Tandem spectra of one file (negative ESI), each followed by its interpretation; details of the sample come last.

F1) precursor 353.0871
85.029 [7%][C4H5O2-] 93.034 [3%][C6H5O-] 127.040 [2%][C6H7O3-] 161.024 [2%][C9H5O3-] 191.056 [100%][C7H11O6-]
192.059 [3%]
Assignment: Putatively Chlorogenic Acid (C16H18O9, [M-H]-): O=C(C=Cc1ccc(O)c(O)c1)OC1CC(O)(C(=O)O)CC(O)C1O Ambiguous: 1-Caffeoylquinic acid (O=C(C=Cc1ccc(O)c(O)c1)OC1(C(=O)O)CC(O)C(O)C(O)C1) fits too. Compound class: Organic oxygen compounds / Organooxygen compounds. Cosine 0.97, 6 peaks.

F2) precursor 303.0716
55.019 [3%] 59.014 [7%][C2H3O2-] 69.035 [100%][C4H5O-] 70.038 [2%] 71.014 [4%][C3H3O2-]
72.993 [3%] 79.019 [6%][C5H3O-] 85.029 [3%] 95.014 [4%][C5H3O2-] 97.030 [17%][C5H5O2-]
99.009 [24%][C4H3O3-] 99.926 [7%] 101.024 [2%] 115.921 [5%] 116.929 [8%]
117.056 [7%][C5H9O3-] 141.019 [10%][C6H5O4-] 185.009 [45%][C7H5O6-] 187.061 [2%] 216.077 [8%]
285.125 [4%] 303.073 [6%][precursor]
Assignment: Likely formula C12H16O9 ([M-H]-, ion C12H15O9-). Confidence 0.98.

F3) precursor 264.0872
72.045 [24%][C3H6NO-] 82.030 [100%][C4H4NO-] 98.025 [35%][C4H4NO2-] 100.040 [43%][C4H6NO2-] 119.050 [44%][C8H7O-]
135.045 [4%][C8H7O2-] 136.048 [6%] 192.103 [7%][C11H14NO2-] 218.082 [11%][C12H12NO3-] 220.098 [25%][C12H14NO3-]
264.087 [53%][precursor]
Assignment: The ion is C13H14NO5-. Confidence 1.00.

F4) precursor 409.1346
57.034 [14%][C3H5O-] 59.014 [7%][C2H3O2-] 71.014 [5%][C3H3O2-] 72.993 [2%] 75.008 [3%]
83.014 [3%] 84.022 [3%] 85.029 [100%][C4H5O2-] 87.009 [3%] 96.960 [4%]
97.066 [2%] 111.008 [5%][C5H3O3-] 113.926 [2%] 114.934 [3%] 129.019 [12%][C5H5O4-]
147.030 [11%][C5H7O5-] 173.009 [3%] 191.020 [43%][C6H7O7-] 201.113 [2%] 209.030 [3%]
217.107 [3%] 391.126 [2%] 409.134 [10%][precursor]
Assignment: Tentative composition C16H25O12-. Confidence 0.83.

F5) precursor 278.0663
59.014 [5%][C2H3O2-] 71.014 [8%][C3H3O2-] 74.991 [3%] 82.029 [5%][C4H4NO-] 88.040 [28%][C3H6NO2-]
102.848 [2%] 114.019 [9%][C4H4NO3-] 115.004 [14%][C4H3O4-] 117.055 [5%] 119.050 [33%][C8H7O-]
132.030 [100%][C4H6NO4-] 135.045 [3%] 145.029 [5%][C9H5O2-] 149.063 [4%] 162.055 [7%][C9H8NO2-]
163.039 [9%][C9H7O3-] 191.072 [4%][C11H11O3-] 194.999 [3%] 234.075 [4%] 278.067 [19%][precursor]
Assignment: Likely formula C13H13NO6 ([M-H]-, ion C13H12NO6-). Likely class: Carboxylic acids and derivatives. Confidence 0.98.
Chance of each structure for C13H13NO6 [M-H]-: 0.48 N-Coumaroyl-aspartic acid, O=C(O)CC(NC(=O)C=Cc1ccc(O)cc1)C(=O)O | 0.52 other

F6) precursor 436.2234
71.014 [2%] 79.963 [2%] 99.926 [5%] 115.920 [4%] 116.928 [6%]
117.034 [2%] 119.050 [100%][C8H7O-] 120.053 [2%] 132.059 [2%] 134.036 [3%]
145.029 [18%][C9H5O2-] 149.060 [2%] 191.055 [8%] 290.186 [8%][C16H24N3O2-] 316.166 [43%][C17H22N3O3-]
436.224 [27%][precursor]
Assignment: The ion is C25H30N3O4-. Likely class: Benzene and substituted derivatives. Confidence 1.00.

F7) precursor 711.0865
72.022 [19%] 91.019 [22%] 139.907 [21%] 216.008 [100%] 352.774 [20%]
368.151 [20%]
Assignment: Unassigned.

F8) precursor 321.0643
59.014 [76%][C2H3O2-] 71.014 [7%][C3H3O2-] 79.957 [2%] 80.965 [2%] 85.030 [5%][C4H5O2-]
89.024 [3%][C3H5O3-] 96.960 [61%][HO4S-] 101.024 [3%][C4H5O3-] 113.024 [2%] 115.921 [3%]
119.050 [15%][C8H7O-] 151.077 [4%][C9H11O2-] 241.108 [43%][C12H17O5-] 293.045 [5%] 301.928 [2%]
321.066 [100%][precursor]
Assignment: Likely formula C12H18O8S ([M-H]-, ion C12H17O8S-). Confidence 0.97.

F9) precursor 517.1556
59.014 [2%] 79.055 [2%] 105.034 [3%] 115.920 [5%] 123.045 [20%][C7H7O2-]
130.944 [2%] 134.037 [7%] 135.081 [3%] 149.024 [8%][C8H5O3-] 159.030 [2%]
178.027 [3%] 179.071 [100%][C10H11O3-] 191.056 [4%][C7H11O6-] 193.050 [9%][C10H9O4-] 193.085 [4%]
473.166 [12%][C21H29O12-]
Assignment: Tentative composition C22H29O14-. Confidence 0.79.

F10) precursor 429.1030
57.034 [2%] 59.014 [13%][C2H3O2-] 71.014 [19%][C3H3O2-] 72.993 [3%] 75.009 [9%][C2H3O3-]
85.029 [18%][C4H5O2-] 87.009 [7%][C3H3O3-] 89.024 [6%][C3H5O3-] 95.014 [3%] 99.009 [5%][C4H3O3-]
103.003 [2%] 113.024 [28%][C5H5O3-] 133.029 [8%][C8H5O2-] 134.037 [3%] 135.045 [21%][C8H7O2-]
161.024 [26%][C9H5O3-] 179.035 [11%][C9H7O4-] 249.062 [6%][C9H13O8-] 253.071 [2%] 267.072 [100%][C9H15O9-]
429.103 [35%][precursor]
Assignment: The ion is C18H21O12-. Likely class: Organooxygen compounds. Confidence 1.00.

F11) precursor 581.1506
57.034 [15%][C3H5O-] 59.014 [6%][C2H3O2-] 71.014 [4%][C3H3O2-] 83.014 [3%] 84.022 [3%]
85.029 [100%][C4H5O2-] 111.009 [5%][C5H3O3-] 129.019 [7%][C5H5O4-] 147.030 [16%][C5H7O5-] 173.009 [2%]
191.020 [42%][C6H7O7-]
Assignment: Likely formula C26H30O15 ([M-H]-, ion C26H29O15-). Confidence 0.74.

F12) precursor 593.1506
65.906 [3%] 117.034 [6%][C8H5O-] 135.044 [3%][C8H7O2-] 161.024 [3%][C9H5O3-] 163.040 [1%][C9H7O3-]
177.056 [2%][C10H9O3-] 191.034 [2%][C10H7O4-] 203.034 [2%][C11H7O4-] 281.047 [1%] 282.052 [2%]
283.062 [3%] 295.061 [5%][C17H11O5-] 296.068 [2%] 297.076 [23%][C17H13O5-] 298.080 [1%]
307.061 [2%][C18H11O5-] 309.075 [3%] 311.054 [3%] 323.056 [4%][C18H11O6-] 324.062 [1%]
325.071 [11%][C18H13O6-] 328.058 [3%] 335.057 [2%] 337.073 [3%] 353.066 [54%][C19H13O7-]
354.070 [3%] 355.082 [1%][C19H15O7-] 356.056 [1%] 365.066 [5%][C20H13O7-] 383.077 [29%][C20H15O8-]
395.076 [3%][C21H15O8-] 413.086 [3%][C21H17O9-] 473.108 [16%][C23H21O11-] 503.118 [5%][C24H23O12-] 575.139 [1%]
593.151 [100%][precursor]
Assignment: [M-H]-, C27H30O15, O=c1cc(-c2ccc(O)cc2)oc2c(C3OC(CO)C(O)C(O)C3O)c(O)c(C3OC(CO)C(O)C(O)C3O)c(O)c12, Vicenin 2 [level 2] A positional isomer or stereoisomer could give the same spectrum. Compound class: Phenylpropanoids and polyketides / Flavonoids. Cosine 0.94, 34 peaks.

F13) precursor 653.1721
85.029 [5%][C4H5O2-] 113.024 [7%][C5H5O3-] 123.045 [13%][C7H7O2-] 133.029 [45%][C8H5O2-] 135.045 [49%][C8H7O2-]
151.040 [13%][C8H7O3-] 161.024 [100%][C9H5O3-] 179.035 [61%][C9H7O4-] 191.057 [5%] 291.904 [5%]
434.313 [6%] 459.148 [5%] 532.226 [7%] 621.188 [9%]
Assignment: The ion is C29H33O17-. Confidence 0.99.

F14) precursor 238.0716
60.985 [3%] 71.014 [11%][C3H3O2-] 72.993 [25%][C2HO3-] 92.050 [17%][C6H6N-] 97.029 [4%]
99.008 [4%][C4H3O3-] 99.045 [3%] 118.066 [4%][C8H8N-] 120.045 [23%][C7H6NO-] 122.961 [3%]
123.045 [4%] 125.024 [8%][C6H5O3-] 128.050 [18%][C9H6N-] 130.066 [100%][C9H8N-] 131.037 [9%]
131.069 [3%] 135.045 [3%] 146.061 [41%][C9H8NO-] 148.040 [20%][C8H6NO2-] 148.076 [7%][C9H10NO-]
158.061 [17%][C10H8NO-] 162.055 [3%] 167.034 [8%][C8H7O4-] 172.040 [7%][C10H6NO2-] 174.055 [7%][C10H8NO2-]
176.071 [40%][C10H10NO2-] 210.077 [7%][C10H12NO4-] 220.061 [41%][C11H10NO4-] 221.064 [5%] 238.072 [72%][precursor]
Assignment: Likely formula C11H13NO5 ([M-H]-, ion C11H12NO5-). Confidence 0.98.
Chance of each structure for C11H13NO5 [M-H]-: 0.11 O=CNc1ccccc1C(O)CC(O)C(=O)O (in silico) | 0.89 other

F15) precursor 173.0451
57.034 [4%][C3H5O-] 59.014 [7%][C2H3O2-] 60.993 [2%] 67.019 [20%] 69.034 [5%][C4H5O-]
71.014 [14%][C3H3O2-] 73.029 [5%][C3H5O2-] 81.035 [5%][C5H5O-] 83.050 [5%][C5H7O-] 85.029 [4%][C4H5O2-]
93.034 [100%][C6H5O-] 94.038 [2%] 99.009 [3%][C4H3O3-] 99.045 [3%][C5H7O2-] 109.029 [3%]
111.009 [6%] 111.045 [20%][C6H7O2-] 137.024 [4%][C7H5O3-] 155.035 [4%] 173.045 [87%][precursor]
Assignment: Level 3: C7H10O5 | [M-H]- | shikimic acid or isomer | O=C(O)C1=CC(O)C(O)C(O)C1. Class: Organic oxygen compounds / Organooxygen compounds. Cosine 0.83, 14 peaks.

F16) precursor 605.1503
59.014 [5%][C2H3O2-] 71.014 [4%][C3H3O2-] 85.029 [3%][C4H5O2-] 89.024 [2%][C3H5O3-] 99.009 [3%][C4H3O3-]
183.045 [2%][C12H7O2-] 199.040 [3%][C12H7O3-] 211.040 [7%][C13H7O3-] 212.047 [8%][C13H8O3-•] 213.055 [4%][C13H9O3-]
224.047 [5%][C14H8O3-•] 225.055 [2%][C14H9O3-] 227.034 [2%][C13H7O4-] 238.063 [2%] 239.035 [5%]
239.071 [5%][C15H11O3-] 240.042 [39%][C14H8O4-•] 241.050 [36%][C14H9O4-] 242.021 [2%] 243.029 [20%][C13H7O5-]
249.056 [2%][C16H9O3-] 250.062 [5%][C16H10O3-•] 252.042 [2%] 255.029 [6%] 265.050 [2%][C16H9O4-]
266.058 [4%][C16H10O4-•] 267.066 [31%][C16H11O4-] 284.032 [14%][C15H8O6-•] 285.040 [13%][C15H9O6-] 293.044 [3%][C17H9O5-]
311.056 [32%][C17H11O6-] 357.060 [2%][C18H13O8-] 383.077 [6%][C20H15O8-] 443.141 [3%] 485.106 [2%]
605.151 [100%][precursor]
Assignment: Likely formula C28H30O15 ([M-H]-, ion C28H29O15-). Confidence 0.95.

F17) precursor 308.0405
55.019 [6%][C3H3O-] 69.034 [100%][C4H5O-] 79.019 [5%][C5H3O-] 82.030 [6%][C4H4NO-] 87.009 [15%][C3H3O3-]
95.013 [3%] 97.029 [20%][C5H5O2-] 98.025 [5%][C4H4NO2-] 99.009 [27%][C4H3O3-] 122.025 [8%][C6H4NO2-]
123.008 [3%] 132.030 [9%] 135.045 [6%][C8H7O2-] 136.048 [4%] 141.019 [10%][C6H5O4-]
144.028 [3%] 180.066 [5%] 185.009 [47%][C7H5O6-] 220.106 [6%] 262.071 [9%]
264.094 [5%] 290.063 [5%] 308.039 [6%][precursor]
Assignment: Ion C13H10NO8-; neutral C13H11NO8, RDBE 9; structure open.

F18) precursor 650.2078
67.950 [3%] 71.014 [9%][C3H3O2-] 85.030 [10%][C4H5O2-] 95.014 [4%] 95.945 [3%]
113.024 [13%][C5H5O3-] 133.029 [33%][C8H5O2-] 135.045 [22%][C8H7O2-] 161.024 [100%][C9H5O3-] 162.056 [10%][C9H8NO2-]
179.035 [36%][C9H7O4-] 223.033 [3%] 285.056 [3%] 321.272 [3%] 488.177 [11%][C21H30NO12-]
523.206 [4%] 650.200 [14%][precursor]
Assignment: Level 4: C30H37NO15 | [M-H]-.
